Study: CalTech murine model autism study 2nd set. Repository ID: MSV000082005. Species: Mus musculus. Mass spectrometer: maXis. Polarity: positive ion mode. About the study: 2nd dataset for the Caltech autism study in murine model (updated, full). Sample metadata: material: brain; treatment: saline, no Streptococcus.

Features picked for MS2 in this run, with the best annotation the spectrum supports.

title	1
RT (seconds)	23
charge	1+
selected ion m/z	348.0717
134.0477 (int. 3.7)
136.0623 (int. 100.0) C5H6N5+
137.0474 (int. 13.9)
137.0616 (int. 10.5)
176.0571 (int. 10.3) C7H6N5O+
198.0401 (int. 4.2)
348.0709 (int. 74.2) precursor
[M+H]+ of C10H14N5O7P: adenosine 5'-monophosphate, Nc1ncnc2c1ncn2C1OC(COP(=O)(O)O)C(O)C1O, or an isomer much like it. Likely class: Purine nucleotides.
Candidates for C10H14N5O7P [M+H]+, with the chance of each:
- adenosine 5'-monophosphate, Nc1ncnc2c1ncn2C1OC(COP(=O)(O)O)C(O)C1O: 0.38
- 2'-Adenylic acid, Nc1ncnc2c1ncn2C1OC(CO)C(O)C1OP(=O)(O)O: 0.06
- 3'-AMP, Nc1ncnc2c1ncn2C1OC(CO)C(OP(=O)(O)O)C1O: 0.05
- Nc1ncnc2c1ncn2C1(O)OCC(OCP(=O)(O)O)C1O: 0.04
- 7-(5-O-phosphono-ribofuranosyl)-7H-purin-2-amine, N=c1nc2ncn(C3OC(COP(=O)(O)O)C(O)C3O)c2c[nH]1: 0.04
- something else: 0.43

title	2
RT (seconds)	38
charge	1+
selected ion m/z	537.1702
136.0625 (int. 16.6) C5H6N5+
137.0459 (int. 100.0) C5H5N4O+
138.0531 (int. 5.6)
268.1015 (int. 17.1)
269.0901 (int. 29.7) C11H9N8O+
451.8617 (int. 3.1)
The ion is C20H25N8O10+. Likely class: Purine nucleosides.
Candidates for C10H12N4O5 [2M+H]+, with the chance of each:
- Inosine, O=c1nc[nH]c2c1ncn2C1OC(CO)C(O)C1O: 0.30
- something else: 0.70

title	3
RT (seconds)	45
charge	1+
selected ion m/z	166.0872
120.0806 (int. 100.0) C8H10N+ phenylalanine immonium
121.0836 (int. 10.3)
149.0611 (int. 5.5)
166.0871 (int. 98.9) precursor
Phenylalanine, NC(Cc1ccccc1)C(=O)O; C9H11NO2, [M+H]+. No standard was run. Likely class: Carboxylic acids and derivatives.
Candidates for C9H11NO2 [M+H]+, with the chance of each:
- Phenylalanine, NC(Cc1ccccc1)C(=O)O: 0.93
- something else: 0.07

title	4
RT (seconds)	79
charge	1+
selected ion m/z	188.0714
85.0311 (int. 3.0)
113.0612 (int. 5.3)
115.0518 (int. 3.4)
117.0568 (int. 4.3) C8H7N+•
118.0660 (int. 8.4) C8H8N+ (loss of C3H2O2)
132.0857 (int. 2.9)
141.9565 (int. 3.4)
142.0684 (int. 4.1)
143.0713 (int. 4.0)
144.0797 (int. 6.4)
146.0605 (int. 37.1) C9H8NO+ (loss of C2H2O)
147.0634 (int. 5.6)
160.0775 (int. 4.2)
163.9666 (int. 3.6)
164.9873 (int. 3.1)
170.0608 (int. 5.9) C11H8NO+ (loss of H2O)
177.9804 (int. 4.0)
188.0707 (int. 100.0) precursor
The ion is C11H10NO2+.

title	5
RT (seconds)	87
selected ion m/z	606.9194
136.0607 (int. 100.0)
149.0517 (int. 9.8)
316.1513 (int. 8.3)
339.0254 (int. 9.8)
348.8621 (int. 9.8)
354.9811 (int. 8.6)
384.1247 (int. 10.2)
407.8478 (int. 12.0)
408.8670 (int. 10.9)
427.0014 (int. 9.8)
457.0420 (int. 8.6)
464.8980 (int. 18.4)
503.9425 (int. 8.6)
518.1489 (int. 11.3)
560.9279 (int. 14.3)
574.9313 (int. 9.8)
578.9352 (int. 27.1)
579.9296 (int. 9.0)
Unassigned.

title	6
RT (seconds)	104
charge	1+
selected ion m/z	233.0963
84.0420 (int. 1.8)
87.0252 (int. 1.4)
96.0814 (int. 1.4)
102.0543 (int. 2.1)
112.0386 (int. 1.3) C5H6NO2+
113.0424 (int. 3.6) C6H9S+
116.0178 (int. 4.3)
130.0497 (int. 9.4) C5H8NO3+
130.0686 (int. 28.7) C6H12NS+
130.0865 (int. 10.4) C6H12NO2+
134.0267 (int. 1.4)
177.0331 (int. 1.7)
191.0255 (int. 1.1)
214.1078 (int. 1.0)
216.0699 (int. 18.4) C9H14NO3S+ (loss of NH3)
217.0745 (int. 1.9)
233.0971 (int. 100.0) precursor
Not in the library, but it fragments like Cys-gly (NC(CS)C(O)=NCC(=O)O) offset by +54.0470 = +C4H6. Likely C9H16N2O3S, observed as [M+H]+. Treat the relationship as a lead only.

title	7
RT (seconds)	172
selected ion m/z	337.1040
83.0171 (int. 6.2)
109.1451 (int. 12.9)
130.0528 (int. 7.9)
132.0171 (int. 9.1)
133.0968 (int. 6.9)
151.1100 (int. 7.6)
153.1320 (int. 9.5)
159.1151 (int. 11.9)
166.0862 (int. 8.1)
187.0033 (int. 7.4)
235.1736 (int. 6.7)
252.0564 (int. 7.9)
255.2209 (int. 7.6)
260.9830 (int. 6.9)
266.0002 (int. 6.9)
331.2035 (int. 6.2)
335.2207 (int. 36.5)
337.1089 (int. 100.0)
Unassigned.

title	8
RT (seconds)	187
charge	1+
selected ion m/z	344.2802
85.0069 (int. 1.1)
85.0284 (int. 24.3) C4H5O2+
86.0312 (int. 1.2)
141.0666 (int. 1.1)
144.0974 (int. 2.9)
183.1749 (int. 1.7) C12H23O+
193.1250 (int. 3.1)
195.0277 (int. 1.1)
201.1872 (int. 1.2)
254.8525 (int. 1.1)
284.2224 (int. 1.5) C16H30NO3+ (loss of C3H8O)
285.2054 (int. 7.4) C16H29O4+ (loss of C3H9N)
286.2146 (int. 1.3)
288.0663 (int. 1.7)
297.1086 (int. 1.4)
318.9179 (int. 1.2)
342.2802 (int. 1.7)
344.2814 (int. 100.0) precursor
The ion is C19H38NO4+. Likely class: Fatty Acyls.

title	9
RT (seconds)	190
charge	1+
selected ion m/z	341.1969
85.0275 (int. 4.3)
107.0474 (int. 11.7)
119.0705 (int. 6.3) C5H11O3+
147.0838 (int. 8.2)
149.0599 (int. 46.4) C9H9O2+
150.0630 (int. 7.6)
159.0789 (int. 3.5)
161.0822 (int. 7.5)
163.0801 (int. 4.4)
163.1119 (int. 64.4) C11H15O+
267.1241 (int. 100.0) C14H19O5+ (loss of C4H10O)
268.1265 (int. 19.7)
269.1441 (int. 3.7)
285.1340 (int. 52.0) C14H21O6+ (loss of C4H8)
286.1348 (int. 8.8)
322.0201 (int. 3.9)
323.1852 (int. 36.4) C18H27O5+ (loss of H2O)
324.1852 (int. 5.0)
Likely formula C18H28O6 ([M+H]+, ion C18H29O6+).
Candidates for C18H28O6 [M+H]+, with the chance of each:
- CC(C)(C)c1cc(CCC(=O)OCC(CO)(CO)CO)ccc1O (in silico): 0.21
- something else: 0.79

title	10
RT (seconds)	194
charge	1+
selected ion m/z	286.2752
268.2646 (int. 85.9) C17H34NO+ (loss of H2O)
269.2678 (int. 14.3)
286.2759 (int. 100.0) precursor
Likely formula C17H35NO2 ([M+H]+, ion C17H36NO2+).

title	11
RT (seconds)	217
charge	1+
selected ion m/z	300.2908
81.0684 (int. 5.5)
93.0697 (int. 4.5) C7H9+
95.0849 (int. 9.7) C7H11+
109.0996 (int. 6.1)
115.0623 (int. 5.0)
198.1741 (int. 4.7)
213.1723 (int. 4.1)
226.0519 (int. 5.5)
252.2696 (int. 6.1) C17H34N+ (loss of CH4O2)
253.9576 (int. 4.9)
263.0346 (int. 4.1)
264.2784 (int. 7.0)
277.0057 (int. 5.5)
280.9185 (int. 4.1)
282.2810 (int. 100.0) C18H36NO+ (loss of H2O)
283.2759 (int. 9.3)
291.9995 (int. 4.7)
300.2914 (int. 5.1) precursor
The ion is C18H38NO2+.

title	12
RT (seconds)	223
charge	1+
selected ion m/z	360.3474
83.0873 (int. 2.0)
88.0744 (int. 1.9)
93.0695 (int. 1.4) C7H9+
253.0055 (int. 1.5)
253.1633 (int. 2.2)
259.0929 (int. 2.0)
275.8221 (int. 1.9)
278.0755 (int. 1.6)
284.2555 (int. 1.5)
295.0464 (int. 2.4)
298.3113 (int. 20.1) C19H40NO+ (loss of C2H6O2)
298.7171 (int. 1.8)
299.2923 (int. 1.5)
301.1757 (int. 2.8)
302.1748 (int. 2.2)
342.3362 (int. 2.3) C21H44NO2+ (loss of H2O)
353.1674 (int. 1.7)
360.3496 (int. 100.0) precursor
The ion is C21H46NO3+.
